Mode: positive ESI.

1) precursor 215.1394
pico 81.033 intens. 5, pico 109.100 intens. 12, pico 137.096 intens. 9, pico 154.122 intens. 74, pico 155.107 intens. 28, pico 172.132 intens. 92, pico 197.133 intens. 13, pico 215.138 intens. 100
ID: Likely formula C10H18N2O3 ([M+H]+, ion C10H19N2O3+). Estimated probability 0.96. Retention 142 s.
Candidates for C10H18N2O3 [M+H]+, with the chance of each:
- Dethiobiotin, CC1NC(=O)NC1CCCCCC(=O)O (38%)
- 2-[1-[(carbamoylamino)methyl]cyclohexyl]acetic acid, NC(=O)NCC1(CC(=O)O)CCCCC1 (16%)
- something else (46%)
Assigned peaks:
- 81.033: C5H5O+ loss of C5H14N2O2
- 109.100: C8H13+ loss of C2H6N2O3
- 137.096: C9H13O+ loss of CH6N2O2
- 154.122: C9H16NO+ loss of CH3NO2
- 155.107: C9H15O2+ loss of CH4N2O
- 172.132: C9H18NO2+ loss of HNCO
- 215.138: C10H19N2O3+ (precursor)

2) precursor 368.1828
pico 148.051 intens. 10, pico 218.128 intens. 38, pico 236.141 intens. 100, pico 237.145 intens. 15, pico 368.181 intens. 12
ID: Likely formula C17H25N3O6 ([M+H]+, ion C17H26N3O6+). Class: Pyrimidine nucleosides. Estimated probability 0.94. Retention 162 s.
Candidates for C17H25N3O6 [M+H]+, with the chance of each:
- CCCCCC(O)c1cnc2ccn(C3OC(CO)C(O)C3O)c(=O)n12 (in silico) (15%)
- something else (85%)
Assigned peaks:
- 148.051: C7H6N3O+
- 218.128: C12H16N3O+ loss of C5H10O5
- 236.141: C14H20O3+•
- 368.181: C17H26N3O6+ (precursor)

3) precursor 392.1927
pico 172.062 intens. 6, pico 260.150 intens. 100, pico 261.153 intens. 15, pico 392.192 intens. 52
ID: Likely formula C18H25N5O5 ([M+H]+, ion C18H26N5O5+). Class: Purine nucleosides. Estimated probability 0.96. Retention 166 s.
Candidates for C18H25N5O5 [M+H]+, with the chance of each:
- CCCCCC(O)c1cnc2c3ncn(C4OC(CO)C(O)C4O)c3ncn12 (in silico) (19%)
- CCCCCC(O)C#Cc1nc(N)c2ncn(C3OC(CO)C(O)C3O)c2n1 (12%)
- something else (69%)
Assigned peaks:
- 172.062: C8H6N5+
- 260.150: C13H18N5O+ loss of C5H8O4
- 392.192: C18H26N5O5+ (precursor)

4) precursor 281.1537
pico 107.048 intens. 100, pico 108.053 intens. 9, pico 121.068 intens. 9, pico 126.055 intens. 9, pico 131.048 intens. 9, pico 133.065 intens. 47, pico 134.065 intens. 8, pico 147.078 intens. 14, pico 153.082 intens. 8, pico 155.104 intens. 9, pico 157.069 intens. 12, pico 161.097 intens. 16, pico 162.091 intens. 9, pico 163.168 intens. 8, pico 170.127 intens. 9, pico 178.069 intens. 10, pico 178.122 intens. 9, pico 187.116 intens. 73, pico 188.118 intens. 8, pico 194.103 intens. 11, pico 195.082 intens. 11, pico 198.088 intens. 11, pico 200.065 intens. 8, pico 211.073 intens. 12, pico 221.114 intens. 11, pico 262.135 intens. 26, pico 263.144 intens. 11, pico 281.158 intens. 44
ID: The ion is C19H21O2+. Estimated probability 0.98. Retention 200 s.
Assigned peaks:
- 107.048: C7H7O+ loss of C12H14O
- 131.048: C9H7O+ loss of C10H14O
- 133.065: C9H9O+ loss of C10H12O
- 161.097: C11H13O+ loss of C8H8O
- 262.135: C19H18O+•
- 263.144: C19H19O+ loss of H2O

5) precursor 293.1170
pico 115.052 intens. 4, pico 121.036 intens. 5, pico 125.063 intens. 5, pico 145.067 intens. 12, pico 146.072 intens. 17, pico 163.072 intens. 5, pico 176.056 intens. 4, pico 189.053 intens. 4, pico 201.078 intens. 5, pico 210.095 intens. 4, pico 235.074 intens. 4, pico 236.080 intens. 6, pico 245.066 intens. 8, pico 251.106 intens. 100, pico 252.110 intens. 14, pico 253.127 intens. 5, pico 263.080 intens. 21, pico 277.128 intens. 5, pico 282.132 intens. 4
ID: The ion is C19H17O3+. Estimated probability 0.95. Retention 232 s.
Assigned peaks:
- 146.072: C10H10O+•
- 235.074: C16H11O2+ loss of C3H6O
- 251.106: C17H15O2+ loss of C2H2O
